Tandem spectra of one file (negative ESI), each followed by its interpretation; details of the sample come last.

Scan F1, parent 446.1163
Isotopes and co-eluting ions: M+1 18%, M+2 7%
74.990 ... 0.283 (C2H3OS-)
79.956 ... 0.129
95.951 ... 0.329
96.959 ... 1.000 (HO4S-)
274.990 ... 0.032
446.116 ... 0.812 (C15H28NO10S2- (precursor))
ID: Likely formula C15H29NO10S2 ([M-H]-, ion C15H28NO10S2-). It comes off at 6.2 min. Collision energy 30.
Ranked candidates for C15H29NO10S2 [M-H]-: O=S(=O)(O)ON=C(CCCCCCCCO)SC1OC(CO)C(O)C(O)C1O (in silico) 0.04; CC(O)CCCCCCC(=NOS(=O)(=O)O)SC1OC(CO)C(O)C(O)C1O (in silico) 0.04; CC(CO)CCCCCC(=NOS(=O)(=O)O)SC1OC(CO)C(O)C(O)C1O (in silico) 0.03; CCCC(O)CCCCC(=NOS(=O)(=O)O)SC1OC(CO)C(O)C(O)C1O (in silico) 0.03; something else 0.86

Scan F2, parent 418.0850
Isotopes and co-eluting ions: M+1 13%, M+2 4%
74.990 ... 0.410 (C2H3OS-)
79.956 ... 0.080
95.951 ... 0.346
96.959 ... 1.000 (HO4S-)
135.970 ... 0.032
176.074 ... 0.044 (C7H14NO2S-)
195.033 ... 0.034
216.121 ... 0.023
259.013 ... 0.042
274.990 ... 0.033
418.085 ... 0.713 (C13H24NO10S2- (precursor))
ID: Likely formula C13H25NO10S2 ([M-H]-, ion C13H24NO10S2-). It comes off at 6.1 min. Collision energy 30.

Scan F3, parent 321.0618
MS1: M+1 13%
65.920 ... 0.023
121.028 ... 0.039
133.944 ... 0.029
147.044 ... 0.127 (C9H7O2-)
149.023 ... 0.763 (C8H5O3-)
164.047 ... 0.947
179.071 ... 0.045
223.061 ... 1.000 (C11H11O5- (loss of C4H2O3))
244.122 ... 0.030
278.093 ... 0.029
301.076 ... 0.027
ID: Likely formula C15H14O8 ([M-H]-, ion C15H13O8-). Likely class: Cinnamic acids and derivatives. It comes off at 5.9 min. Collision energy 30.
Ranked candidates: Sinapoyl malate, COc1cc(C=CC(=O)OC(CC(=O)O)C(=O)O)cc(OC)c1O as [M-H-H2O]- 0.15; COc1cc(C=CC(=O)O)cc(OC)c1OC(=O)C=CC(=O)O as [M-H]- (in silico) 0.15; something else 0.70

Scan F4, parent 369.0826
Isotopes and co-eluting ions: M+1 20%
59.013 ... 0.017
117.034 ... 0.027
119.049 ... 0.147 (C8H7O-)
145.029 ... 0.439 (C9H5O2-)
147.028 ... 0.016
161.060 ... 0.036 (C10H9O2-)
163.039 ... 0.121 (C9H7O3-)
189.019 ... 0.737
207.030 ... 0.655 (C10H7O5-)
309.062 ... 0.017
369.083 ... 1.000 (C16H17O10- (precursor))
ID: Likely formula C16H18O10 ([M-H]-, ion C16H17O10-). It comes off at 6.0 min. Collision energy 30.

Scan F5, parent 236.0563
61.987 ... 1.000
115.003 ... 0.060 (C4H3O4-)
120.044 ... 0.136 (C7H6NO-)
121.028 ... 0.043 (C7H5O2-)
142.998 ... 0.106 (C5H3O5- (loss of C6H7N))
148.076 ... 0.022
174.055 ... 0.031
192.066 ... 0.087 (C10H10NO3- (loss of CO2))
236.056 ... 0.111 (C11H10NO5- (precursor))
ID: Composition C11H10NO5-; not identified further. It comes off at 6.2 min. Collision energy 30.

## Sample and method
Species: Arabidopsis thaliana
Acquired on: Thermo Q Exactive HF hybrid Orbitrap
Preparation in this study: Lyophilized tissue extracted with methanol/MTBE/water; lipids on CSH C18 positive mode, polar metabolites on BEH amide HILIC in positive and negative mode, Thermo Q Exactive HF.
Material: plant tissue
Method: HILIC amide, negative mode
Dataset: Arabidopsis Nit1 knockout metabolomics
Repository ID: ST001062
